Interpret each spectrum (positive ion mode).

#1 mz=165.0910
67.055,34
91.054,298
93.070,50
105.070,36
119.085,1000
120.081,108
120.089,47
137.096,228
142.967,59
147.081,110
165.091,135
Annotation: The ion is best explained as C10H13O2+. Retention time: 164 s.
Peaks: m/z 91.054 C7H7+ (loss of C3H6O2); m/z 93.070 C7H9+ (loss of C3H4O2); m/z 119.085 C9H11+ (loss of CH2O2); m/z 137.096 C9H13O+ (loss of CO); m/z 147.081 C10H11O+ (loss of H2O); m/z 165.091 C10H13O2+ (precursor)

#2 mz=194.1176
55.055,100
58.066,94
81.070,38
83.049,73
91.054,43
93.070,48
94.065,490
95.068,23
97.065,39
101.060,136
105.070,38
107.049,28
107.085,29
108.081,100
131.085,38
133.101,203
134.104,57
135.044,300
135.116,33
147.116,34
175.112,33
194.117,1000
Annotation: Composition C11H16NO2+; not identified further. Estimated probability 1.00. Retention time: 166 s.
Chance of each structure for C11H16NO2 [M]+: (4-carboxyphenyl)methyl-trimethylazanium, C[N+](C)(C)Cc1ccc(C(=O)O)cc1, p=18%; (3-carboxyphenyl)methyl-trimethylazanium, C[N+](C)(C)Cc1cccc(C(=O)O)c1, p=4%; other, p=78%
Peaks: m/z 55.055 C4H7+; m/z 58.066 C3H8N+; m/z 81.070 C6H9+; m/z 83.049 C5H7O+; m/z 91.054 C7H7+; m/z 93.070 C7H9+; m/z 94.065 C6H8N+; m/z 97.065 C6H9O+ (loss of C5H7NO); m/z 101.060 C5H9O2+ (loss of C6H7N); m/z 105.070 C8H9+ (loss of C3H7NO2); m/z 107.049 C7H7O+ (loss of C4H9NO); m/z 107.085 C8H11+ (loss of C3H5NO2); m/z 108.081 C7H10N+ (loss of C4H6O2); m/z 131.085 C10H11+ (loss of CH5NO2); m/z 133.101 C10H13+ (loss of CH3NO2); m/z 135.044 C8H7O2+ (loss of C3H9N); m/z 135.116 C10H15+ (loss of CHNO2); m/z 194.117 C11H16NO2+ (precursor)

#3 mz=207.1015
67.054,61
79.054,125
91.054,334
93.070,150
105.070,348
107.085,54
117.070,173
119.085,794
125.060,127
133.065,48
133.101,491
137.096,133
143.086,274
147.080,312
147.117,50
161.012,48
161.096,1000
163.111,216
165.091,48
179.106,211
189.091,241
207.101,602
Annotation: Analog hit: 2-Methyl-3-methoxy-4-phenylbutyric acid | COC(Cc1ccccc1)C(C)C(=O)O | [M+H]+ | delta -2.0157 | -H2. (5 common, 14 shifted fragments) Formula C12H14O3, [M+H]+. The link is tentative. Retention time: 164 s.
Peaks: m/z 67.054 C5H7+; m/z 79.054 C6H7+; m/z 91.054 C7H7+; m/z 93.070 C7H9+; m/z 105.070 C8H9+; m/z 107.085 C8H11+; m/z 117.070 C9H9+ (loss of C3H6O3); m/z 119.085 C9H11+ (loss of C3H4O3); m/z 133.101 C10H13+ (loss of C2H2O3); m/z 143.086 C11H11+ (loss of CH2O2 + H2O); m/z 147.080 C10H11O+ (loss of C2H4O2); m/z 161.096 C11H13O+ (loss of CH2O2); m/z 163.111 C11H15O+ (loss of CO2); m/z 165.091 C10H13O2+ (loss of C2H2O); m/z 179.106 C11H15O2+ (loss of CO); m/z 189.091 C12H13O2+ (loss of H2O); m/z 207.101 C12H15O3+ (precursor)

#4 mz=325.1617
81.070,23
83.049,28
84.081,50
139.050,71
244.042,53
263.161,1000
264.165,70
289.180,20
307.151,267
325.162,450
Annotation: Likely formula C15H26O6 ([M+Na]+, ion C15H26NaO6+). Estimated probability 0.96. Retention time: 177 s.
Peaks: m/z 263.161 C14H24NaO3+ (loss of CH2O3); m/z 307.151 C15H24NaO5+ (loss of H2O); m/z 325.162 C15H26NaO6+ (precursor)

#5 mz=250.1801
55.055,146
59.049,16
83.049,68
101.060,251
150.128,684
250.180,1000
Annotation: Composition C15H24NO2+; not identified further. Estimated probability 1.00. Retention time: 173 s.
Peaks: m/z 55.055 C4H7+; m/z 83.049 C5H7O+; m/z 101.060 C5H9O2+; m/z 150.128 C10H16N+; m/z 250.180 C15H24NO2+ (precursor)

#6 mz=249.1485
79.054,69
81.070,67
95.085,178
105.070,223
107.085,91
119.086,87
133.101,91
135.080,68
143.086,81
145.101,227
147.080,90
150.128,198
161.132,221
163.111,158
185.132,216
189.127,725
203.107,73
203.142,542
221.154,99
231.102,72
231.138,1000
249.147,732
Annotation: No annotation. Retention time: 178 s.

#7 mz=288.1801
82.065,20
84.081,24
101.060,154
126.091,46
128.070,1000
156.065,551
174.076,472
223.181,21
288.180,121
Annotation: Likely formula C14H25NO5 ([M+H]+, ion C14H26NO5+). Likely class: Carboxylic acids and derivatives. Estimated probability 0.90. Retention time: 165 s.
Peaks: m/z 101.060 C5H9O2+; m/z 126.091 C7H12NO+; m/z 128.070 C6H10NO2+; m/z 156.065 C7H10NO3+; m/z 174.076 C7H12NO4+; m/z 288.180 C14H26NO5+ (precursor)

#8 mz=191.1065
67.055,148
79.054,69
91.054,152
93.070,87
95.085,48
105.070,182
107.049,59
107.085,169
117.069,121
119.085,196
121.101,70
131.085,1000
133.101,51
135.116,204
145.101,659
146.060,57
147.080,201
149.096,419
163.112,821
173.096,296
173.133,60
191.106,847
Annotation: Composition C12H15O2+; not identified further. Estimated probability 1.00. Retention time: 163 s.
Peaks: m/z 67.055 C5H7+; m/z 79.054 C6H7+; m/z 91.054 C7H7+; m/z 93.070 C7H9+ (loss of C5H6O2); m/z 95.085 C7H11+ (loss of C5H4O2); m/z 105.070 C8H9+ (loss of C4H6O2); m/z 107.049 C7H7O+ (loss of C5H8O); m/z 107.085 C8H11+ (loss of C4H4O2); m/z 117.069 C9H9+ (loss of C3H6O2); m/z 119.085 C9H11+ (loss of C3H4O2); m/z 121.101 C9H13+ (loss of C3H2O2); m/z 131.085 C10H11+ (loss of C2H4O2); m/z 133.101 C10H13+ (loss of C2H2O2); m/z 135.116 C10H15+ (loss of C2O2); m/z 145.101 C11H13+ (loss of CH2O2); m/z 147.080 C10H11O+ (loss of C2H4O); m/z 149.096 C10H13O+ (loss of C2H2O); m/z 163.112 C11H15O+ (loss of CO); m/z 173.096 C12H13O+ (loss of H2O); m/z 191.106 C12H15O2+ (precursor)

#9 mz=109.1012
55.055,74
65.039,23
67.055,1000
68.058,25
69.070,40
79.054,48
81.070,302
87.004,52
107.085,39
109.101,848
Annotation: Composition C8H13+; not identified further. Estimated probability 1.00. Retention time: 178 s.
Peaks: m/z 55.055 C4H7+ (loss of C4H6); m/z 67.055 C5H7+ (loss of C3H6); m/z 79.054 C6H7+ (loss of C2H6); m/z 81.070 C6H9+ (loss of C2H4); m/z 109.101 C8H13+ (precursor)

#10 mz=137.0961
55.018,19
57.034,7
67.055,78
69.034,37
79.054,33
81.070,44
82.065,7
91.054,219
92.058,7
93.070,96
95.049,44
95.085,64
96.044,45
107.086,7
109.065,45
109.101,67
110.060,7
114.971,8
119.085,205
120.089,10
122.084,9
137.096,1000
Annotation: Composition C9H13O+; not identified further. Estimated probability 1.00. Retention time: 165 s.
Peaks: m/z 55.018 C3H3O+ (loss of C6H10); m/z 67.055 C5H7+ (loss of C4H6O); m/z 69.034 C4H5O+ (loss of C5H8); m/z 79.054 C6H7+ (loss of C3H6O); m/z 81.070 C6H9+ (loss of C3H4O); m/z 91.054 C7H7+ (loss of C2H6O); m/z 93.070 C7H9+ (loss of C2H4O); m/z 95.049 C6H7O+ (loss of C3H6); m/z 95.085 C7H11+ (loss of C2H2O); m/z 109.065 C7H9O+ (loss of C2H4); m/z 109.101 C8H13+ (loss of CO); m/z 119.085 C9H11+ (loss of H2O); m/z 137.096 C9H13O+ (precursor)

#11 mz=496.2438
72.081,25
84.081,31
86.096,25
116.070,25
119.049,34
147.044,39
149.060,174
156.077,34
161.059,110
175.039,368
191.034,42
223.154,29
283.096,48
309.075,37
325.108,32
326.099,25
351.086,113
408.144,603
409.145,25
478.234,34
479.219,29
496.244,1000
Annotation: Likely formula C27H33N3O6 ([M+H]+, ion C27H34N3O6+). Estimated probability 0.94. Retention time: 172 s.
Chance of each structure for C27H33N3O6 [M+H]+: COc1c2ccc(c1OC)Oc1cc(ccc1O)C=CC(=O)NCCCNCCCCNC(=O)C=C2, p=9%; COc1ccc2cc1Oc1cc(cc(OC)c1O)C=CC(=O)NCCCCNCCCNC(=O)C=C2, p=6%; COc1cc2ccc1Oc1cc(cc(OC)c1O)C=CC(=O)NCCCCNCCCNC(=O)C=C2 (in silico), p=4%; COc1cc2ccc1Oc1cc(cc(OC)c1O)C=CC(=O)NCCCNCCCCNC(=O)C=C2 (in silico), p=3%; other, p=78%
Peaks: m/z 72.081 C4H10N+; m/z 84.081 C5H10N+; m/z 86.096 C5H12N+; m/z 116.070 C5H10NO2+; m/z 119.049 C8H7O+; m/z 147.044 C9H7O2+; m/z 149.060 C9H9O2+; m/z 156.077 C6H10N3O2+; m/z 161.059 C10H9O2+; m/z 175.039 C10H7O3+; m/z 191.034 C10H7O4+; m/z 223.154 C10H23O5+; m/z 283.096 C17H15O4+; m/z 309.075 C18H13O5+; m/z 325.108 C19H17O5+; m/z 351.086 C20H15O6+; m/z 408.144 C23H22NO6+ (loss of C4H12N2); m/z 478.234 C27H32N3O5+ (loss of H2O); m/z 479.219 C27H31N2O6+ (loss of NH3); m/z 496.244 C27H34N3O6+ (precursor)

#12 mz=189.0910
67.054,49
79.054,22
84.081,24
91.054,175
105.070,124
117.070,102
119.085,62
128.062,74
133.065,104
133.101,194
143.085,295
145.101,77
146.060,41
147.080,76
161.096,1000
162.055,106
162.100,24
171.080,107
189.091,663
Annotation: Composition C12H13O2+; not identified further. Estimated probability 1.00. Retention time: 164 s.
Peaks: m/z 67.054 C5H7+; m/z 91.054 C7H7+ (loss of C5H6O2); m/z 105.070 C8H9+ (loss of C4H4O2); m/z 117.070 C9H9+ (loss of C3H4O2); m/z 119.085 C9H11+ (loss of C3H2O2); m/z 133.065 C9H9O+ (loss of C3H4O); m/z 133.101 C10H13+ (loss of C2O2); m/z 143.085 C11H11+ (loss of CH2O2); m/z 145.101 C11H13+ (loss of CO2); m/z 147.080 C10H11O+ (loss of C2H2O); m/z 161.096 C11H13O+ (loss of CO); m/z 171.080 C12H11O+ (loss of H2O); m/z 189.091 C12H13O2+ (precursor)

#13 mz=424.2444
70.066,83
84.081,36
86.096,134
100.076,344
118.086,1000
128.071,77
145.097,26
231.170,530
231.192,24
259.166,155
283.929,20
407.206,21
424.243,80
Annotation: Likely formula C21H33N3O6 ([M+H]+, ion C21H34N3O6+). Likely class: Carboxylic acids and derivatives. Estimated probability 0.98. Retention time: 173 s.
Peaks: m/z 70.066 C4H8N+; m/z 86.096 C5H12N+; m/z 100.076 C5H10NO+; m/z 118.086 C5H12NO2+; m/z 128.071 C6H10NO2+; m/z 231.170 C11H23N2O3+; m/z 259.166 C12H23N2O4+; m/z 424.243 C21H34N3O6+ (precursor)

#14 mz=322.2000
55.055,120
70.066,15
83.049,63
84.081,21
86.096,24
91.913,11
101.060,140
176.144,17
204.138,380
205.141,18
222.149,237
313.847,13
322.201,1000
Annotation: Composition C18H28NO4+; not identified further. Estimated probability 1.00. Retention time: 169 s.
Peaks: m/z 55.055 C4H7+; m/z 83.049 C5H7O+; m/z 84.081 C5H10N+; m/z 86.096 C5H12N+; m/z 101.060 C5H9O2+; m/z 176.144 C12H18N+; m/z 204.138 C13H18NO+; m/z 222.149 C13H20NO2+; m/z 322.201 C18H28NO4+ (precursor)

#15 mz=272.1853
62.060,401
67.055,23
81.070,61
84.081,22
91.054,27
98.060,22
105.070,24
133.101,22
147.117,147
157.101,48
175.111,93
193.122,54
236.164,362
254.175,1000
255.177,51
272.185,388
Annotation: Composition C14H26NO4+; not identified further. Estimated probability 1.00. Retention time: 179 s.
Peaks: m/z 62.060 C2H8NO+; m/z 81.070 C6H9+; m/z 147.117 C11H15+; m/z 157.101 C12H13+; m/z 175.111 C12H15O+ (loss of C2H11NO3); m/z 193.122 C12H17O2+ (loss of C2H9NO2); m/z 236.164 C14H22NO2+ (loss of 2 H2O); m/z 254.175 C14H24NO3+ (loss of H2O); m/z 272.185 C14H26NO4+ (precursor)

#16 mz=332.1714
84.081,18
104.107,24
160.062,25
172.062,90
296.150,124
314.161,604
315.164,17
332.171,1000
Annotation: Best formula C16H21N5O3 as [M+H]+; not identified further. Retention time: 174 s.
Peaks: m/z 160.062 C7H6N5+; m/z 172.062 C8H6N5+; m/z 296.150 C16H18N5O+ (loss of 2 H2O); m/z 314.161 C16H20N5O2+ (loss of H2O); m/z 332.171 C16H22N5O3+ (precursor)

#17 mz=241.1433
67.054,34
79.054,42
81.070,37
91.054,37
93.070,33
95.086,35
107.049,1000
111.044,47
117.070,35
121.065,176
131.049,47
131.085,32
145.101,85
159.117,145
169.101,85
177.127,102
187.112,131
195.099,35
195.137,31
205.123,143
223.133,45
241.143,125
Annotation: Likely formula C13H20O4 ([M+H]+, ion C13H21O4+). Estimated probability 0.76. Retention time: 179 s.
Peaks: m/z 79.054 C6H7+; m/z 107.049 C7H7O+; m/z 111.044 C6H7O2+; m/z 121.065 C8H9O+; m/z 131.049 C9H7O+; m/z 145.101 C11H13+ (loss of C2H8O4); m/z 159.117 C12H15+ (loss of CH6O4); m/z 169.101 C13H13+ (loss of H8O4); m/z 177.127 C12H17O+ (loss of CH2O2 + H2O); m/z 187.112 C13H15O+ (loss of 3 H2O); m/z 205.123 C13H17O2+ (loss of 2 H2O); m/z 223.133 C13H19O3+ (loss of H2O); m/z 241.143 C13H21O4+ (precursor)

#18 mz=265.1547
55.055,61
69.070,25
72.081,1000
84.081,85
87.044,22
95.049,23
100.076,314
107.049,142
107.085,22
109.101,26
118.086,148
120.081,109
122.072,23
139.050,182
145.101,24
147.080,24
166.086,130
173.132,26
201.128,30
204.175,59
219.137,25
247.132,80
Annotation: Likely formula C14H20N2O3 ([M+H]+, ion C14H21N2O3+). Likely class: Carboxylic acids and derivatives. Estimated probability 0.96. Retention time: 171 s.
Chance of each structure for C14H20N2O3 [M+H]+: Valylphenylalanine, CC(C)C(N)C(=O)NC(Cc1ccccc1)C(=O)O, p=38%; other, p=62%
Peaks: m/z 55.055 C4H7+; m/z 72.081 C4H10N+; m/z 84.081 C5H10N+; m/z 100.076 C5H10NO+; m/z 107.049 C7H7O+; m/z 118.086 C5H12NO2+; m/z 120.081 C8H10N+; m/z 139.050 C6H7N2O2+; m/z 166.086 C9H12NO2+ (loss of C5H9NO)

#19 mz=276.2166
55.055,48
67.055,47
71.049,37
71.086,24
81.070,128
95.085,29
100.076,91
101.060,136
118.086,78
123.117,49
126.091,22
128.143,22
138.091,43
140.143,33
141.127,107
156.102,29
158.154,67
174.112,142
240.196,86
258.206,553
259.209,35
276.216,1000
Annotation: Likely formula C14H29NO4 ([M+H]+, ion C14H30NO4+). Estimated probability 0.96. Retention time: 163 s.
Peaks: m/z 55.055 C4H7+; m/z 67.055 C5H7+; m/z 71.049 C4H7O+; m/z 71.086 C5H11+; m/z 81.070 C6H9+; m/z 95.085 C7H11+; m/z 100.076 C5H10NO+; m/z 101.060 C5H9O2+; m/z 118.086 C5H12NO2+; m/z 123.117 C9H15+; m/z 138.091 C8H12NO+; m/z 140.143 C9H18N+; m/z 141.127 C9H17O+; m/z 158.154 C9H20NO+; m/z 174.112 C8H16NO3+; m/z 240.196 C14H26NO2+ (loss of 2 H2O); m/z 258.206 C14H28NO3+ (loss of H2O); m/z 276.216 C14H30NO4+ (precursor)

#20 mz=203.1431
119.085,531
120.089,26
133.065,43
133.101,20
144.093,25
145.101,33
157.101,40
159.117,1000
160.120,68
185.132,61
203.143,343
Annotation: Composition C14H19O+; not identified further. Estimated probability 0.99. Retention time: 177 s.
Peaks: m/z 119.085 C9H11+ (loss of C5H8O); m/z 133.065 C9H9O+ (loss of C5H10); m/z 159.117 C12H15+ (loss of C2H4O); m/z 185.132 C14H17+ (loss of H2O); m/z 203.143 C14H19O+ (precursor)

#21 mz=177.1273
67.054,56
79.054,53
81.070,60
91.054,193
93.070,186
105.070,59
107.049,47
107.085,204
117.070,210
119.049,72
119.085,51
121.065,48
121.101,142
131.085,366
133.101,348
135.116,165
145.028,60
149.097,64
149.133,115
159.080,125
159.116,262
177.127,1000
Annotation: Composition C12H17O+; not identified further. Estimated probability 1.00. Retention time: 163 s.
Peaks: m/z 67.054 C5H7+; m/z 79.054 C6H7+ (loss of C6H10O); m/z 81.070 C6H9+ (loss of C6H8O); m/z 91.054 C7H7+ (loss of C5H10O); m/z 93.070 C7H9+ (loss of C5H8O); m/z 105.070 C8H9+ (loss of C4H8O); m/z 107.049 C7H7O+ (loss of C5H10); m/z 107.085 C8H11+ (loss of C4H6O); m/z 117.070 C9H9+ (loss of C3H8O); m/z 119.049 C8H7O+ (loss of C4H10); m/z 119.085 C9H11+ (loss of C3H6O); m/z 121.065 C8H9O+ (loss of C4H8); m/z 121.101 C9H13+ (loss of C3H4O); m/z 131.085 C10H11+ (loss of C2H6O); m/z 133.101 C10H13+ (loss of C2H4O); m/z 135.116 C10H15+ (loss of C2H2O); m/z 149.097 C10H13O+ (loss of C2H4); m/z 149.133 C11H17+ (loss of CO); m/z 159.116 C12H15+ (loss of H2O); m/z 177.127 C12H17O+ (precursor)

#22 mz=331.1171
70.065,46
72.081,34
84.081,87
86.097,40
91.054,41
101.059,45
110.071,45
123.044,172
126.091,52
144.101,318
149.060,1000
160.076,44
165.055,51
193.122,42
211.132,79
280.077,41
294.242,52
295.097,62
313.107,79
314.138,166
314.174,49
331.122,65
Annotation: Likely formula C18H18O6 ([M+H]+, ion C18H19O6+). Likely class: Furanoid lignans. Estimated probability 0.95. Retention time: 181 s.
Peaks: m/z 91.054 C7H7+; m/z 101.059 C5H9O2+; m/z 123.044 C7H7O2+; m/z 149.060 C9H9O2+; m/z 165.055 C9H9O3+; m/z 295.097 C18H15O4+ (loss of 2 H2O); m/z 313.107 C18H17O5+ (loss of H2O)

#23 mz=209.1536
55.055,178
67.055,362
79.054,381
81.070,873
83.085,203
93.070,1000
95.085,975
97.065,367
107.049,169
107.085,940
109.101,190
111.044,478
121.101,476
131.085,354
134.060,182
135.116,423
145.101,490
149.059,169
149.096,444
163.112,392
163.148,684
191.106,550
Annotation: Composition C13H21O2+; not identified further. Estimated probability 1.00. Retention time: 175 s.
Peaks: m/z 55.055 C4H7+; m/z 67.055 C5H7+; m/z 79.054 C6H7+; m/z 81.070 C6H9+; m/z 83.085 C6H11+; m/z 93.070 C7H9+; m/z 95.085 C7H11+; m/z 97.065 C6H9O+; m/z 107.049 C7H7O+; m/z 107.085 C8H11+; m/z 109.101 C8H13+; m/z 111.044 C6H7O2+ (loss of C7H14); m/z 121.101 C9H13+ (loss of C4H8O2); m/z 131.085 C10H11+ (loss of C3H10O2); m/z 135.116 C10H15+ (loss of C3H6O2); m/z 145.101 C11H13+ (loss of C2H8O2); m/z 149.096 C10H13O+ (loss of C3H8O); m/z 163.112 C11H15O+ (loss of C2H6O); m/z 163.148 C12H19+ (loss of CH2O2)

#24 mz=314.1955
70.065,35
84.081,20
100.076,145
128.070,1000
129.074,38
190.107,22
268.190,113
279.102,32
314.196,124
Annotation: Composition C16H28NO5+; not identified further. Estimated probability 0.99. Retention time: 163 s.
Peaks: m/z 100.076 C5H10NO+; m/z 128.070 C6H10NO2+; m/z 268.190 C15H26NO3+ (loss of CH2O2); m/z 314.196 C16H28NO5+ (precursor)

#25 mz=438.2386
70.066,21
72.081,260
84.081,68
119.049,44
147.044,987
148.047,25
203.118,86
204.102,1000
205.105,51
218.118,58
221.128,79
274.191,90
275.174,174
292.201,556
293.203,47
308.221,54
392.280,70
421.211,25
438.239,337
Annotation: Level 3: C25H31N3O4 | [M+H]+ | Dicoumaroyl Spermidine or isomer | O=C(C=Cc1ccc(O)cc1)NCCCCNCCCNC(=O)C=Cc1ccc(O)cc1. Belongs to Benzenoids / Benzene and substituted derivatives. Retention time: 181 s.
Peaks: m/z 72.081 C4H10N+; m/z 119.049 C8H7O+; m/z 147.044 C9H7O2+; m/z 203.118 C12H15N2O+; m/z 204.102 C12H14NO2+; m/z 221.128 C12H17N2O2+; m/z 274.191 C16H24N3O+; m/z 275.174 C16H23N2O2+; m/z 292.201 C16H26N3O2+; m/z 421.211 C25H29N2O4+ (loss of NH3); m/z 438.239 C25H32N3O4+ (precursor)

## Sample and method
Organism or sample type: Mus musculus
MS platform: Q Exactive
Run details: latitude and longitude as deposited: 42.06 N, 87.67 W; treatment: BBS (control); time: necropsy; sleep: sleep deprivation; material: stool; extract: methanol-water (1:1); strain: C57BL/6N; method: C18 reverse phase, positive mode, Q Exactive
Data set: ONR Primary - Stool
